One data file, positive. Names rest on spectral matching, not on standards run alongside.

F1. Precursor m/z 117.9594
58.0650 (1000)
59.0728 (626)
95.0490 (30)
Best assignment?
Unassigned. RT 319 s.

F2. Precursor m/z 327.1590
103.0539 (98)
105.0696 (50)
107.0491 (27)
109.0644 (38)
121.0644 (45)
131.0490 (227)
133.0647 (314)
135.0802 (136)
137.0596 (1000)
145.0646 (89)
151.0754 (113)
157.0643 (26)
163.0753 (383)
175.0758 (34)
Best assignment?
The ion is C20H23O4+. RT 294 s.
Structure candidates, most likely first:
- Secoisolariciresinol, COc1cc(CC(CO)C(CO)Cc2ccc(O)c(OC)c2)ccc1O as [M+H-2H2O]+ 0.30
- COc1ccc2c(c1)CC(C1COc3ccc(OC)cc3C1)CO2 as [M+H]+ 0.03
- none of these 0.67

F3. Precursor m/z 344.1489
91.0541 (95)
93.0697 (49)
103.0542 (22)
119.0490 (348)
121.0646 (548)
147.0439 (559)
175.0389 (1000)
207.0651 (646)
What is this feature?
Neutral formula C19H21NO5 ([M+H]+); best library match N-trans-Sinapoyltyramine, SMILES COc1cc(C=CC(=O)NCCc2ccc(O)cc2)cc(OC)c1O. RT 349 s.

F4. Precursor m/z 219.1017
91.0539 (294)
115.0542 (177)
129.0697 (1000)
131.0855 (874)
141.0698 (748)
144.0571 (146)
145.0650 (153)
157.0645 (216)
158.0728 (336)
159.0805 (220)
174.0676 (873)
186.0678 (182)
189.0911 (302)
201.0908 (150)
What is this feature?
The ion is C13H15O3+. RT 295 s.

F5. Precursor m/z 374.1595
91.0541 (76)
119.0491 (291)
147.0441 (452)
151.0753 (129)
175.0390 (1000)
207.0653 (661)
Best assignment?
The ion is C20H24NO6+. Likely class: Cinnamic acids and derivatives. RT 357 s.

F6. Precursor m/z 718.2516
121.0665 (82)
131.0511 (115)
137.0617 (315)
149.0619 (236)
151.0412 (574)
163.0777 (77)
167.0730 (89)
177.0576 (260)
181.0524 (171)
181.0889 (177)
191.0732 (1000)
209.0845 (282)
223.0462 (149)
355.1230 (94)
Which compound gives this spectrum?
Not annotated. RT 345 s.

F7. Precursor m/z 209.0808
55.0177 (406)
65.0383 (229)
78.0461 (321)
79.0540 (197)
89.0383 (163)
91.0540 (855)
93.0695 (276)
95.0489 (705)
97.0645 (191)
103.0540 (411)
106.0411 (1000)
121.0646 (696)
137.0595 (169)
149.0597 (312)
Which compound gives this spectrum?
The ion is C11H13O4+. RT 352 s.

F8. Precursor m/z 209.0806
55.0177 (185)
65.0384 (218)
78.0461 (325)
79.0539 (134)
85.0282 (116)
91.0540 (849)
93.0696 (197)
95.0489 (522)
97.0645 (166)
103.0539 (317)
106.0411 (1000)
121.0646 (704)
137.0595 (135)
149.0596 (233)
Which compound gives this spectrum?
The ion is C11H13O4+. RT 329 s.

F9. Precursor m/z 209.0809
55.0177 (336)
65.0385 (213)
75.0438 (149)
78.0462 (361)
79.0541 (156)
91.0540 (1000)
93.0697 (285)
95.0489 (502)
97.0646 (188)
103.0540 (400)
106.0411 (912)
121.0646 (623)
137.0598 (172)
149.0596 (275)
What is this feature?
The ion is C11H13O4+. RT 284 s.

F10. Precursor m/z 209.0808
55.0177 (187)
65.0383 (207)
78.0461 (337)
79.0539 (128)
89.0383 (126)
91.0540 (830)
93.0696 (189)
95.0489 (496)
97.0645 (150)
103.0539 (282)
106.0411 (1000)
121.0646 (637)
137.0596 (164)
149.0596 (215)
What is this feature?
The ion is C11H13O4+. RT 299 s.

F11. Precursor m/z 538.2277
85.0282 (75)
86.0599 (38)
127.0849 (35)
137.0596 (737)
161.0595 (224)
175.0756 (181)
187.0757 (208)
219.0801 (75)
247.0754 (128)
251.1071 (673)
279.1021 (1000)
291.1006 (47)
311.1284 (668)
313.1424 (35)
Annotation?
Level 3: C26H32O11 | [M+NH4]+ | Dehydrodiconiferyl alcohol 4-O-beta-D-glucopyranoside or isomer | COc1cc(C2Oc3c(OC)cc(C=CCO)cc3C2CO)ccc1OC1OC(CO)C(O)C(O)C1O. (Phenylpropanoids and polyketides / 2-arylbenzofuran flavonoids). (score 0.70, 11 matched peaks). RT 293 s.

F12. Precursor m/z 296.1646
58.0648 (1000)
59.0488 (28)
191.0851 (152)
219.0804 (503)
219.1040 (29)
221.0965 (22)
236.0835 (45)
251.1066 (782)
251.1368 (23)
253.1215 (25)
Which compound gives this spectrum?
Ion C19H22NO2+, likely [M]+ of C19H22NO2; structure open. RT 311 s.
Structure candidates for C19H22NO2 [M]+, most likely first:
- COc1ccc2c(c1O)-c1cccc3c1C(C2)[N+](C)(C)CC3 0.14
- COc1cc2c3c(c1O)-c1ccccc1CC3[N+](C)(C)CC2 (in silico) 0.12
- Annonamine, COc1c(O)cc2c3c1-c1ccccc1CC3[N+](C)(C)CC2 0.08
- none of these 0.66

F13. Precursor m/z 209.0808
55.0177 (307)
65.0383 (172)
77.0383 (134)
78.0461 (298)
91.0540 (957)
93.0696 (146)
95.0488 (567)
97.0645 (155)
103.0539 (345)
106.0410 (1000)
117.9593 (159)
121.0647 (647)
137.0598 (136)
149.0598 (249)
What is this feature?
The ion is C11H13O4+. RT 345 s.

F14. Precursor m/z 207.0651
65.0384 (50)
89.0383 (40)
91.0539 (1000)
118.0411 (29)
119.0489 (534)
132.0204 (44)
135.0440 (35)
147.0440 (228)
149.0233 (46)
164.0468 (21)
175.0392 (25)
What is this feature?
The ion is C11H11O4+. Likely class: Cinnamic acids and derivatives. RT 326 s.

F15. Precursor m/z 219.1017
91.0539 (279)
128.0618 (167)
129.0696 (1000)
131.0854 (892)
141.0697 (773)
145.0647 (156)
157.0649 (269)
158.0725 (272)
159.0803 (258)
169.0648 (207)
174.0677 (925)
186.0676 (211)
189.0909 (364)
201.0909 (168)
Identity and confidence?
The ion is C13H15O3+. RT 327 s.

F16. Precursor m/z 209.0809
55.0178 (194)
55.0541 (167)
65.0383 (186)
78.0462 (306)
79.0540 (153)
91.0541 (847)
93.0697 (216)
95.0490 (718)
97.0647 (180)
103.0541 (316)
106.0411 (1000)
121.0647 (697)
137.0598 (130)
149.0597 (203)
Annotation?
The ion is C11H13O4+. RT 306 s.

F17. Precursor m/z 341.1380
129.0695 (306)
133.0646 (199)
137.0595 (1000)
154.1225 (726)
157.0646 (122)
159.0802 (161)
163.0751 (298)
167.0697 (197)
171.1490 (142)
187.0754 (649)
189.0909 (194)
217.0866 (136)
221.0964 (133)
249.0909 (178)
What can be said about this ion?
The ion is C20H21O5+. RT 357 s.

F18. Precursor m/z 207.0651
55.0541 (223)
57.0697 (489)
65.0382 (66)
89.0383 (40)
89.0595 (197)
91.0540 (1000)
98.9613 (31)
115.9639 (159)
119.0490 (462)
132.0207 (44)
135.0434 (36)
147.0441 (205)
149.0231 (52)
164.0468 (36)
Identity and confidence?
The ion is C11H11O4+. RT 349 s.

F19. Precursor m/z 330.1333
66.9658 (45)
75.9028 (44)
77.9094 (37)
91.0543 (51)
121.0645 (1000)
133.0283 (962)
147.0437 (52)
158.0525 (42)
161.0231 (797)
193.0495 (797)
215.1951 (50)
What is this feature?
The ion is C18H20NO5+. RT 326 s.

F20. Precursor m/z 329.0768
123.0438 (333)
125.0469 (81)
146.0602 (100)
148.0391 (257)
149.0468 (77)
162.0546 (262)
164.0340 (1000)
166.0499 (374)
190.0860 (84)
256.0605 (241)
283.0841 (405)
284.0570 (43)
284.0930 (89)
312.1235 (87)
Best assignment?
Ion formula probably C16H13N2O6+. RT 275 s.
Structure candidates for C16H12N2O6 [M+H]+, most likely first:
- O=C1c2c(ccc(O)c2O)CN1N1Cc2ccc(O)c(O)c2C1=O 0.13
- Oc1cc2[nH]cc(OOc3c[nH]c4cc(O)c(O)cc34)c2cc1O (in silico) 0.04
- none of these 0.83

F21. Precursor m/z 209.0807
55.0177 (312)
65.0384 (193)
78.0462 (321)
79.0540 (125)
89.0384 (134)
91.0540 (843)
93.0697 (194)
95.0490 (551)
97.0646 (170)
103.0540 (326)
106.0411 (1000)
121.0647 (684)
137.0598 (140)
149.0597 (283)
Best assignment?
The ion is C11H13O4+. RT 321 s.

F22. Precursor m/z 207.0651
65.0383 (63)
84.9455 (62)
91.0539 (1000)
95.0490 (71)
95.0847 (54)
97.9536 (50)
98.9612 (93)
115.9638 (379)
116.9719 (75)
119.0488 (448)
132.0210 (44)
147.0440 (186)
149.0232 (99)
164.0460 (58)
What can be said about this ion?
The ion is C11H11O4+. RT 357 s.
Structure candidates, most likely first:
- Sinapic acid, COc1cc(C=CC(=O)O)cc(OC)c1O as [M+H-H2O]+ 0.30
- 3-(4-hydroxy-3,5-dimethoxyphenyl)prop-2-ynal, COc1cc(C#CC=O)cc(OC)c1O as [M+H]+ 0.06
- none of these 0.64

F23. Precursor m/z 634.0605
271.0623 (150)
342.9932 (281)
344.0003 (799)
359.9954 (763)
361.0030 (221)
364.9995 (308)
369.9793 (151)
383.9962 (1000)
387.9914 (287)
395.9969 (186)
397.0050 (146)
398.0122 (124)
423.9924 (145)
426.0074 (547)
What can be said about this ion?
No annotation. RT 328 s.

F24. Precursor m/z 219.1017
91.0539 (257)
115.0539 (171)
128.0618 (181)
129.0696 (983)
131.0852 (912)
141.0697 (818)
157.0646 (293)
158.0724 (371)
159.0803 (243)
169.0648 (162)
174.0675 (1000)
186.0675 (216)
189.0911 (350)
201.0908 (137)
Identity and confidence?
The ion is C13H15O3+. RT 344 s.

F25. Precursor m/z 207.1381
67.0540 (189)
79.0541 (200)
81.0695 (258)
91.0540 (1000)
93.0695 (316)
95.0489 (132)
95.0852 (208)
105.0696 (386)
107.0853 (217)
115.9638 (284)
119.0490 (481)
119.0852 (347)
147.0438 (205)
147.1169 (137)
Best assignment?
The ion is C13H19O2+. RT 285 s.

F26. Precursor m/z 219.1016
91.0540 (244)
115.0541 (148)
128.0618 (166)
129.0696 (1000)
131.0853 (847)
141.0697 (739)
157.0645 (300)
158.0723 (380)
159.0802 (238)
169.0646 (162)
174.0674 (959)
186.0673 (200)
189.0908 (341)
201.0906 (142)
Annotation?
The ion is C13H15O3+. RT 303 s.

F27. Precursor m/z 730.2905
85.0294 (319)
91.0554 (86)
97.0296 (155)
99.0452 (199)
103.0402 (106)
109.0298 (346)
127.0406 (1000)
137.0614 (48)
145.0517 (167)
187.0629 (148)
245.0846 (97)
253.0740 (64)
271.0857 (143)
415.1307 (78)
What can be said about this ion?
Unassigned. RT 325 s.

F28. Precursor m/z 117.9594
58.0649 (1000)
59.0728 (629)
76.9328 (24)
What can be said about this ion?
No annotation. RT 310 s.

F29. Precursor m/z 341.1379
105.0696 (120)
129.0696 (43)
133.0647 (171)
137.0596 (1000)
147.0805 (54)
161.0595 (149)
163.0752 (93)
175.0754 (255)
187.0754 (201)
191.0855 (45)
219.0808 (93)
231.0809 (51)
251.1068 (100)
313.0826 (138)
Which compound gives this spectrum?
The ion is C20H21O5+. RT 308 s.

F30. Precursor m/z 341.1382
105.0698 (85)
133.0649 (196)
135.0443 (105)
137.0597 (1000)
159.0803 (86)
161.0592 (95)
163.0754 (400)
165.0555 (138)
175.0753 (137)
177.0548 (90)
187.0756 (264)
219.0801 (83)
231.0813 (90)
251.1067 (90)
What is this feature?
The ion is C20H21O5+. RT 283 s.
Structure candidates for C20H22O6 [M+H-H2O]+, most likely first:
- pinoresinol, COc1cc(C2OCC3C(c4ccc(O)c(OC)c4)OCC23)ccc1O 0.18
- Dehydrodiconiferyl alcohol, COc1cc(C2Oc3c(OC)cc(C=CCO)cc3C2CO)ccc1O 0.08
- COc1cc(C2Oc3cc(C=CCO)cc(OC)c3C2CO)ccc1O 0.03
- none of these 0.71

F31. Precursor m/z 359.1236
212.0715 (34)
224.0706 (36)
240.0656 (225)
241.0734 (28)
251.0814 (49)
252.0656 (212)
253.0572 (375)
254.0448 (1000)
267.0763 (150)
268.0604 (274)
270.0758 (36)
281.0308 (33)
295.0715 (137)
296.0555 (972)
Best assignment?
Ion C18H19N2O6+, likely [M+H]+ of C18H18N2O6; structure open. RT 285 s.

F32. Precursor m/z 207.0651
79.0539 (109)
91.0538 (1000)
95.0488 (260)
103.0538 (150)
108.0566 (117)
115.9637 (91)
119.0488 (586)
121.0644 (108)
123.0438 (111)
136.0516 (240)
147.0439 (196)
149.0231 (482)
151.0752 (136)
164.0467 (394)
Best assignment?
The ion is C11H11O4+. RT 322 s.

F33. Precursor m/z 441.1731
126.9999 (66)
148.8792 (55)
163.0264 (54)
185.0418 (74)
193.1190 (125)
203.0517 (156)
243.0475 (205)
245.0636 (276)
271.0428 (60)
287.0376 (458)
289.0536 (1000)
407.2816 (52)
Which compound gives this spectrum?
Ion C19H30NaO10+, likely [M+Na]+ of C19H30O10; structure open. RT 300 s.

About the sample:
Species: Piper
Acquired on: Orbitrap ID-X
Preparation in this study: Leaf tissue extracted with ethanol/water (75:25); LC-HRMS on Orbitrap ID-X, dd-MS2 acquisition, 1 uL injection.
Extract: ethanol/water 75:25
Method: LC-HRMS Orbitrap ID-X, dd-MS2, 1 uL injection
Material: leaf
Study: Piper Plants LC-HRMS Screening
Repository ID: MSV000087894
